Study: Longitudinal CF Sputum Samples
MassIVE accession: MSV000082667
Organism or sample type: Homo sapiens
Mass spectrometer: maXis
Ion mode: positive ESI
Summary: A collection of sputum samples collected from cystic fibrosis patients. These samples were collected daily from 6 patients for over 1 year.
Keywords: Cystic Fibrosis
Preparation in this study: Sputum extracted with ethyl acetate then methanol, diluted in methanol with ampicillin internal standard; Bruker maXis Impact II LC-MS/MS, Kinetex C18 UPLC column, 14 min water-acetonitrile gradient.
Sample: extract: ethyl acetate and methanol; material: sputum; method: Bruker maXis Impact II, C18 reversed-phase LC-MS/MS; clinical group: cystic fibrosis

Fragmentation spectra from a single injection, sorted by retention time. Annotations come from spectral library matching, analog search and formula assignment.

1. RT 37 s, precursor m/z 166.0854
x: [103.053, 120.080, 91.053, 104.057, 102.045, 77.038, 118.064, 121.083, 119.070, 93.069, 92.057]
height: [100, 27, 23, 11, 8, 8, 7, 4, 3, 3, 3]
label: ["C8H7+ (CH5NO2 lost)", "C8H10N+ (CH2O2 lost)", "C7H7+ (C2H5NO2 lost)", null, null, "C6H5+ (C3H7NO2 lost)", "C8H8N+ (CH4O2 lost)", null, null, "C7H9+ (C2H3NO2 lost)", null]
Assignment: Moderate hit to Phenylalanine, NC(Cc1ccccc1)C(=O)O; C9H11NO2 as [M+H]+. The formula is firmer than the structure.

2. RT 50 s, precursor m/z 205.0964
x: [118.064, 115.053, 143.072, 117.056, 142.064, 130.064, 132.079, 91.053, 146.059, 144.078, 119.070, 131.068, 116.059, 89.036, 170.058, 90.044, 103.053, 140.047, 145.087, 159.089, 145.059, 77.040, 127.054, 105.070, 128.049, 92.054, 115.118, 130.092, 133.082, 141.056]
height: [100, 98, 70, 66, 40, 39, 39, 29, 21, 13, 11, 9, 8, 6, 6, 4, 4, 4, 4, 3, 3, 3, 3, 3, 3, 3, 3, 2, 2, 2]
label: ["C8H8N+ (piece *c1c[nH]c2ccccc12)", "C9H7+ (C2H6N2O2 lost)", "C10H9N+•", "C8H7N+•", "C10H8N+ (CH5NO2 lost)", "C9H8N+ indolylmethyl (quinolinium)", null, "C7H7+", "C9H8NO+ (C2H5NO lost)", null, null, null, null, null, "C11H8NO+ (H2O + NH3 lost)", null, "C8H7+", null, null, null, null, null, "C10H7+ (CH6N2O2 lost)", "C8H9+", "C9H6N+ (C2H7NO2 lost)", null, null, null, null, null]
Assignment: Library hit: Tryptophan; C11H12N2O2; [M+H]+; NC(Cc1c[nH]c2ccccc12)C(=O)O.

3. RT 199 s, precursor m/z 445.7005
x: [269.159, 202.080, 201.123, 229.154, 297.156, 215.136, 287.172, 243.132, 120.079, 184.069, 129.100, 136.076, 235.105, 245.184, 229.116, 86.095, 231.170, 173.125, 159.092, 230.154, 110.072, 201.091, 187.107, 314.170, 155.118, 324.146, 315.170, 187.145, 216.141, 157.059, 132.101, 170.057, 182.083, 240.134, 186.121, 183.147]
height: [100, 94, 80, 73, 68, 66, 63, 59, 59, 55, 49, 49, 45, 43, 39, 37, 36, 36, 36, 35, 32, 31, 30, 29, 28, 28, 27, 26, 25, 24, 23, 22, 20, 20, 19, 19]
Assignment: Not annotated.

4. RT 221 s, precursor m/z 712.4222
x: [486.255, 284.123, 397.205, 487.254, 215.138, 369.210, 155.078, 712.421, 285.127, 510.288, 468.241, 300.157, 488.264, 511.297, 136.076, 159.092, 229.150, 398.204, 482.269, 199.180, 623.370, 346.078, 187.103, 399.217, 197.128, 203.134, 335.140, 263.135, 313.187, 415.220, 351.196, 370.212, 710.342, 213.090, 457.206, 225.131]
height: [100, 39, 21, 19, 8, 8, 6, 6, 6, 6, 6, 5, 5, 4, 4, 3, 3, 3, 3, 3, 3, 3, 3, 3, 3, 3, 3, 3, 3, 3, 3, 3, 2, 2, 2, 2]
label: [null, null, null, "C27H37NO7+•", "C10H19N2O3+", null, null, "C33H58N7O10+ (precursor)", null, "C24H40N5O7+", "C21H34N5O7+", "C18H22NO3+", "C16H38N7O10+", "C26H43N2O8+", null, null, null, null, null, null, null, null, null, null, null, null, null, null, null, null, null, null, null, null, null, null]
Assignment: Ion C33H58N7O10+, likely [M+H]+ of C33H57N7O10; structure open. (p = 0.91)

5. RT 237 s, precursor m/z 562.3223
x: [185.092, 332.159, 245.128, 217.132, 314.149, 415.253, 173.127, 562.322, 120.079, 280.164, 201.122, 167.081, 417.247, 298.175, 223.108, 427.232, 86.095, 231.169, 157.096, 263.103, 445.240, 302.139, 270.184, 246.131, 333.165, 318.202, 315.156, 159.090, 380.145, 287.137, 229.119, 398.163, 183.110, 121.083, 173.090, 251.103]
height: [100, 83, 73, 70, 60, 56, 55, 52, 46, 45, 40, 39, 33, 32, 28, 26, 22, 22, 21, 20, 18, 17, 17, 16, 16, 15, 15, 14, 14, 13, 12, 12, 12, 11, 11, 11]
label: ["C8H13N2O3+", "C17H22N3O4+", "C14H17N2O2+", "C13H17N2O+", "C19H22O4+•", "C19H35N4O6+", "C8H17N2O2+", "C28H44N5O7+ (precursor)", null, "C14H22N3O3+", "C9H17N2O3+", "C8H11N2O2+", "C22H33N4O4+", "C14H24N3O4+", null, "C23H31N4O4+", "C5H12N+", "C11H23N2O3+", "C7H13N2O2+", "C16H13N3O+•", null, "C18H16N5+", "C18H24NO+", null, null, null, null, "C10H11N2+", null, "C16H19N2O3+", "C13H15N3O+•", null, "C7H13N5O+•", null, "C7H13N2O3+", "C15H13N3O+•"]
Assignment: Ion C28H44N5O7+, likely [M+H]+ of C28H43N5O7; structure open. (p = 0.99).
Structure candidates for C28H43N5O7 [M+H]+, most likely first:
CCC(C)C(NC(=O)C(CO)NC(=O)C1CCCN1C(=O)C(N)Cc1ccccc1)C(=O)NC(C(=O)O)C(C)C (in silico): 0.07
CC(C)CC(NC(=O)C(CO)NC(=O)C1CCCN1C(=O)C(N)Cc1ccccc1)C(=O)NC(C(=O)O)C(C)C (in silico): 0.05
none of these: 0.88

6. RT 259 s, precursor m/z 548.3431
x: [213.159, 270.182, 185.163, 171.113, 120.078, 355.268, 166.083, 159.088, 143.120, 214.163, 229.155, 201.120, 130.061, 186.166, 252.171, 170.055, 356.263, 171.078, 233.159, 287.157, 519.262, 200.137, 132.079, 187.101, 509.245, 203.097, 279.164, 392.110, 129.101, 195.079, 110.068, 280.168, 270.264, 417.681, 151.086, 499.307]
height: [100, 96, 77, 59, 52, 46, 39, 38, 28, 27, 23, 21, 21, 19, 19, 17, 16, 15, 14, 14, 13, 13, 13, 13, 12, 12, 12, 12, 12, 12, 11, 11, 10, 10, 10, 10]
label: ["C11H21N2O2+", null, "C10H21N2O+", "C8H15N2O2+", null, "C18H35N4O3+", null, null, null, null, "C14H19N3+•", null, null, null, "C15H24O3+•", "C6H8N3O3+", "C17H34N5O3+", "C10H9N3+•", "C9H21N4O3+", "C13H23N2O5+", null, null, "C9H10N+", null, null, null, "C10H23N4O5+", null, "C6H13N2O+", "C14H11O+", null, "C19H22NO+", "C14H32N5+", null, "C8H11N2O+", null]
Assignment: Ion C28H46N5O6+, likely [M+H]+ of C28H45N5O6; structure open. Likely class: Polypeptides. (p = 0.91)

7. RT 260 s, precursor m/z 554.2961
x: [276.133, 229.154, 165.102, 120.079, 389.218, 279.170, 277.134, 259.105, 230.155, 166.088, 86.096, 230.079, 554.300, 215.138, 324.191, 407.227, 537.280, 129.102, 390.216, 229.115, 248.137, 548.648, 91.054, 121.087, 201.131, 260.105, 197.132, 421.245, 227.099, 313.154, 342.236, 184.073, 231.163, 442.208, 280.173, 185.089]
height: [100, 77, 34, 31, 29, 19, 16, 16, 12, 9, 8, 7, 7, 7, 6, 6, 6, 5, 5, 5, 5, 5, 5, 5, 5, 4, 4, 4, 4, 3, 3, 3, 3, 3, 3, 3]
label: ["C14H18N3O3+", null, "C9H13N2O+", "C8H10N+", null, "C18H21N3+•", null, "C12H13N5O2+•", null, null, "C5H12N+", null, "C29H40N5O6+ (precursor)", "C10H19N2O3+", "C16H26N3O4+", "C20H31N4O5+", null, "C6H13N2O+", null, null, "C13H18N3O2+", null, "C7H7+", null, null, "C18H14NO+", null, "C26H33N2O3+", null, null, null, null, null, null, null, null]
Assignment: Ion C29H40N5O6+, likely [M+H]+ of C29H39N5O6; structure open. Likely class: Polypeptides. (p = 0.95).
Structure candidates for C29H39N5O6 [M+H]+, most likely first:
CC(C)CC(NC(=O)C(CCC(N)=O)NC(=O)C(N)Cc1ccccc1)C(=O)NC(Cc1ccccc1)C(=O)O (in silico): 0.15
CCC(C)C(NC(=O)C(CCC(N)=O)NC(=O)C(N)Cc1ccccc1)C(=O)NC(Cc1ccccc1)C(=O)O (in silico): 0.06
none of these: 0.79

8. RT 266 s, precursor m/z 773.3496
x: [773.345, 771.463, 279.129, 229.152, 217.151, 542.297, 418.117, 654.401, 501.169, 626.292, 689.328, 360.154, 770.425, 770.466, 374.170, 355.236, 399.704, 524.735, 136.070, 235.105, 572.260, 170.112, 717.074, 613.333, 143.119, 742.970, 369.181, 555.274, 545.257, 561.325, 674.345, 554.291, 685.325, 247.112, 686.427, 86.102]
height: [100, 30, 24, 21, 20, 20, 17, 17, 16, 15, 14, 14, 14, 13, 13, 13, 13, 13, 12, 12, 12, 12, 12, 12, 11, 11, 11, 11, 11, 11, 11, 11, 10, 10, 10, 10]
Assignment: No annotation.

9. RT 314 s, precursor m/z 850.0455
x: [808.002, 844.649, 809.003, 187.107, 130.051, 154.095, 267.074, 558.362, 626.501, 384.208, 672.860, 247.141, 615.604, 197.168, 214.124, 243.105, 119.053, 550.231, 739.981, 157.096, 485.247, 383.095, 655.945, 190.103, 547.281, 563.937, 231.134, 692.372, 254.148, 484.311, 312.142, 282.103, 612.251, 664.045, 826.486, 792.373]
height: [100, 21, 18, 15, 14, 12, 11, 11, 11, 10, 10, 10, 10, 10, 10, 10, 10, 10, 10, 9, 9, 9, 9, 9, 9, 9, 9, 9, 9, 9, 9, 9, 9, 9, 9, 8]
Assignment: Not annotated.

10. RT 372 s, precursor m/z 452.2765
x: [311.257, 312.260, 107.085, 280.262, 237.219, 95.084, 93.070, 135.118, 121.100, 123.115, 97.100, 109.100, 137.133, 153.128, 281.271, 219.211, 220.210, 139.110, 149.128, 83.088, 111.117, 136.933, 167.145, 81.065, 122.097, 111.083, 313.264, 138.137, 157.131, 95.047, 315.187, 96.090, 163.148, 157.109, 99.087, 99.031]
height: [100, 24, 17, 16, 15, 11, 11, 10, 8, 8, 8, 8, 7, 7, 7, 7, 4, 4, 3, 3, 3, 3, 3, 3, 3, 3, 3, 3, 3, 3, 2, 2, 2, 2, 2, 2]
label: ["C19H35O3+", null, "C8H11+", "C18H34NO+", "C16H29O+", "C7H11+", "C7H9+", null, "C9H13+", null, "C7H13+", "C8H13+", null, null, null, null, null, null, null, null, null, null, null, null, null, null, null, null, null, null, null, null, null, null, null, null]
Assignment: Lipid: LPE 16:1 (C21H42NO7P, [M+H]+).

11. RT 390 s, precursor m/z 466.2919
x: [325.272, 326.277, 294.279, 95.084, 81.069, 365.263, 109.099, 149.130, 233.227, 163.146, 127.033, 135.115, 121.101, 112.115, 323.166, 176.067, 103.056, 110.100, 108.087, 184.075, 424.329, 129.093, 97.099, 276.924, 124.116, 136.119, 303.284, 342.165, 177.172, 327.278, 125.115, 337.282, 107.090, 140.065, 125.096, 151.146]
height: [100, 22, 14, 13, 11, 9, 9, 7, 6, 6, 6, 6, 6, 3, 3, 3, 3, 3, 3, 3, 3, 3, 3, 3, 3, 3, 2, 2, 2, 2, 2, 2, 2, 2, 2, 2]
label: ["C20H37O3+", null, null, "C7H11+", "C6H9+", null, null, null, null, null, null, null, "C9H13+", null, null, null, null, null, null, null, null, null, null, null, null, null, null, null, null, null, null, null, null, null, null, null]
Assignment: Level 3: LPE 17:1 | C22H44NO7P | [M+H]+.

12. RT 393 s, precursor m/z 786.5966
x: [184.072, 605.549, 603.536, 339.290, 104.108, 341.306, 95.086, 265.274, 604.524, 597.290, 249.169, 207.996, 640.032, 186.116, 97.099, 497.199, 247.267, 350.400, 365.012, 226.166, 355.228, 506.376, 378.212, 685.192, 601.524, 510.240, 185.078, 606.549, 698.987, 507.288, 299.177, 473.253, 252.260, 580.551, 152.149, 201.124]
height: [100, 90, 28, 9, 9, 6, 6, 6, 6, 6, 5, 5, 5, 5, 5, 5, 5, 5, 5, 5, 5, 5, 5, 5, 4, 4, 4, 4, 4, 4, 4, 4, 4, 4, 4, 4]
label: ["C5H15NO4P+", "C39H73O4+", "C42H69NO+•", null, null, null, null, null, null, null, "C12H25O5+", null, null, null, null, null, null, null, null, null, null, null, null, null, null, null, null, null, null, null, "C23H23+", null, null, null, null, null]
Assignment: Lipid: PC 36:2 (C44H84NO8P, [M+H]+).
